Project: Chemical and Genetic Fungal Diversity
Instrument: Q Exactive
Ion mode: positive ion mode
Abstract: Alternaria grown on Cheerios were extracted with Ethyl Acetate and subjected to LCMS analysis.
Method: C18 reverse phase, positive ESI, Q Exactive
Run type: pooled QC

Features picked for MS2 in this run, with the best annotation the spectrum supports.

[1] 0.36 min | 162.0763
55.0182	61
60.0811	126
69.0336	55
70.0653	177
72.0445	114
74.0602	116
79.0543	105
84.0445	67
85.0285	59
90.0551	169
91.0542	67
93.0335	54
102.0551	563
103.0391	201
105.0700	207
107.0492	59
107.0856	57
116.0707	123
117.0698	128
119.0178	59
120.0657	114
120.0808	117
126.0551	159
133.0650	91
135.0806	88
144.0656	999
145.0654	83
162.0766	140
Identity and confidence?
C6H12NO4+; most likely C6H11NO4 as [M+H]+. No structure assigned.
Annotated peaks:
- 162.0766 C6H12NO4+ (precursor)
- 144.0656 C6H10NO3+ (H2O lost)
- 126.0551 C6H8NO2+ (2 H2O lost)
- 120.0657 C4H10NO3+ (C2H2O lost)
- 116.0707 C5H10NO2+ (CH2O2 lost)
- 103.0391 C4H7O3+ (C2H5NO lost)
- 102.0551 C4H8NO2+ (C2H4O2 lost)
- 90.0551 C3H8NO2+ (C3H4O2 lost)
- 85.0285 C4H5O2+ (C2H7NO2 lost)
- 84.0445 C4H6NO+ (C2H6O3 lost)
- 74.0602 C3H8NO+ (C3H4O3 lost)
- 72.0445 C3H6NO+ (C3H6O3 lost)
- 70.0653 C4H8N+ (C2H4O4 lost)
- 69.0336 C4H5O+ (C2H7NO3 lost)
- 60.0811 C3H10N+ (C3H2O4 lost)
- 55.0182 C3H3O+ (C3H9NO3 lost)

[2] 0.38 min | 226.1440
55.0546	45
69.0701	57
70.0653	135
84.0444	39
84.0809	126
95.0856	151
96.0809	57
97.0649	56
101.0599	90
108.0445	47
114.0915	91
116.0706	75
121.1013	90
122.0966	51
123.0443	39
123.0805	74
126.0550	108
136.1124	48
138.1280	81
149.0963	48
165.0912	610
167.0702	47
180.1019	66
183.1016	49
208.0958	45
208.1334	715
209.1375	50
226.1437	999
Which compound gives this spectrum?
Composition C12H20NO3+; not identified further.
Annotated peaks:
- 226.1437 C12H20NO3+ (precursor)
- 208.1334 C12H18NO2+ (H2O lost)
- 183.1016 C10H15O3+ (C2H5N lost)
- 180.1019 C10H14NO2+ (C2H6O lost)
- 167.0702 C9H11O3+ (C3H9N lost)
- 165.0912 C10H13O2+ (C2H7NO lost)
- 149.0963 C10H13O+ (C2H7NO2 lost)
- 138.1280 C9H16N+ (C3H4O3 lost)
- 136.1124 C9H14N+ (C3H6O3 lost)
- 126.0550 C6H8NO2+ (C6H12O lost)
- 123.0805 C8H11O+ (C4H9NO2 lost)
- 123.0443 C7H7O2+ (C5H13NO lost)
- 122.0966 C8H12N+ (C4H8O3 lost)
- 121.1013 C9H13+ (C3H7NO3 lost)
- 116.0706 C5H10NO2+ (C7H10O lost)
- 114.0915 C6H12NO+ (C6H8O2 lost)
- 108.0445 C6H6NO+ (C6H14O2 lost)
- 101.0599 C5H9O2+ (C7H11NO lost)
- 97.0649 C6H9O+ (C6H11NO2 lost)
- 96.0809 C6H10N+ (C6H10O3 lost)
- 95.0856 C7H11+ (C5H9NO3 lost)
- 84.0809 C5H10N+ (C7H10O3 lost)
- 84.0444 C4H6NO+ (C8H14O2 lost)
- 70.0653 C4H8N+ (C8H12O3 lost)
- 69.0701 C5H9+ (C7H11NO3 lost)
- 55.0546 C4H7+ (C8H13NO3 lost)

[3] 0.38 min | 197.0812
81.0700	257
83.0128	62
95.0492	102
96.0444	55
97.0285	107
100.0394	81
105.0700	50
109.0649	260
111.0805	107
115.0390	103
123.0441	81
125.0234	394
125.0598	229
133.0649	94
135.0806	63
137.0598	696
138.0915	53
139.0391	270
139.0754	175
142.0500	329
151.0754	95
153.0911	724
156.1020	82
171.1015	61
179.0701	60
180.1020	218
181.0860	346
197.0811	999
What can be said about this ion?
Composition C10H13O4+; not identified further.
Annotated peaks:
- 197.0811 C10H13O4+ (precursor)
- 179.0701 C10H11O3+ (H2O lost)
- 153.0911 C9H13O2+ (CO2 lost)
- 151.0754 C9H11O2+ (CH2O2 lost)
- 139.0754 C8H11O2+ (C2H2O2 lost)
- 139.0391 C7H7O3+ (C3H6O lost)
- 137.0598 C8H9O2+ (C2H4O2 lost)
- 135.0806 C9H11O+ (CH2O3 lost)
- 133.0649 C9H9O+ (CH2O2 + H2O lost)
- 125.0598 C7H9O2+ (C3H4O2 lost)
- 125.0234 C6H5O3+ (C4H8O lost)
- 123.0441 C7H7O2+ (C3H6O2 lost)
- 115.0390 C5H7O3+ (C5H6O lost)
- 111.0805 C7H11O+ (C3H2O3 lost)
- 109.0649 C7H9O+ (C3H4O3 lost)
- 105.0700 C8H9+ (C2H4O4 lost)
- 97.0285 C5H5O2+ (C5H8O2 lost)
- 95.0492 C6H7O+ (C4H6O3 lost)
- 83.0128 C4H3O2+ (C6H10O2 lost)
- 81.0700 C6H9+ (C4H4O4 lost)

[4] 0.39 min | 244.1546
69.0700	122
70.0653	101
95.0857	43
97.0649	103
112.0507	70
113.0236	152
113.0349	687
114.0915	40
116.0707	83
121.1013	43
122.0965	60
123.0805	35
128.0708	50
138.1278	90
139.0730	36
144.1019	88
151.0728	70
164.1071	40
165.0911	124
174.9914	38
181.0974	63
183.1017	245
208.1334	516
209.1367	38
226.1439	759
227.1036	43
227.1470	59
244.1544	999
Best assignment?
Composition C12H22NO4+; not identified further.
Annotated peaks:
- 244.1544 C12H22NO4+ (precursor)
- 226.1439 C12H20NO3+ (H2O lost)
- 208.1334 C12H18NO2+ (2 H2O lost)
- 183.1017 C10H15O3+ (C2H7NO lost)
- 165.0911 C10H13O2+ (C2H9NO2 lost)
- 164.1071 C10H14NO+ (C2H8O3 lost)
- 144.1019 C7H14NO2+ (C5H8O2 lost)
- 138.1278 C9H16N+ (C3H6O4 lost)
- 128.0708 C6H10NO2+ (C6H12O2 lost)
- 123.0805 C8H11O+ (C4H11NO3 lost)
- 122.0965 C8H12N+ (C4H10O4 lost)
- 121.1013 C9H13+ (C3H9NO4 lost)
- 116.0707 C5H10NO2+ (C7H12O2 lost)
- 114.0915 C6H12NO+ (C6H10O3 lost)
- 113.0236 C5H5O3+ (C7H17NO lost)
- 97.0649 C6H9O+ (C6H13NO3 lost)
- 95.0857 C7H11+ (C5H11NO4 lost)
- 70.0653 C4H8N+ (C8H14O4 lost)
- 69.0700 C5H9+ (C7H13NO4 lost)

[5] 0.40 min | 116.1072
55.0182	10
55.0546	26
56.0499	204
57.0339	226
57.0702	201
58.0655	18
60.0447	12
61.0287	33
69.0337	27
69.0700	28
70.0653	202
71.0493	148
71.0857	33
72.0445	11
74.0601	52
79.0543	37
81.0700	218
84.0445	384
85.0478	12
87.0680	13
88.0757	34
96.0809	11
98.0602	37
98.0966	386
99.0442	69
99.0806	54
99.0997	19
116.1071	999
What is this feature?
Composition C6H14NO+; not identified further. May be an in-source fragment.
Annotated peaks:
- 116.1071 C6H14NO+ (precursor)
- 99.0806 C6H11O+ (NH3 lost)
- 98.0966 C6H12N+ (H2O lost)
- 88.0757 C4H10NO+ (C2H4 lost)
- 81.0700 C6H9+ (H2O + NH3 lost)
- 74.0601 C3H8NO+ (C3H6 lost)
- 71.0857 C5H11+ (CH3NO lost)
- 71.0493 C4H7O+ (C2H7N lost)
- 70.0653 C4H8N+ (C2H6O lost)
- 69.0700 C5H9+ (CH5NO lost)
- 58.0655 C3H8N+ (C3H6O lost)
- 57.0702 C4H9+ (C2H5NO lost)
- 57.0339 C3H5O+ (C3H9N lost)
- 56.0499 C3H6N+ (C3H8O lost)
- 55.0546 C4H7+ (C2H7NO lost)
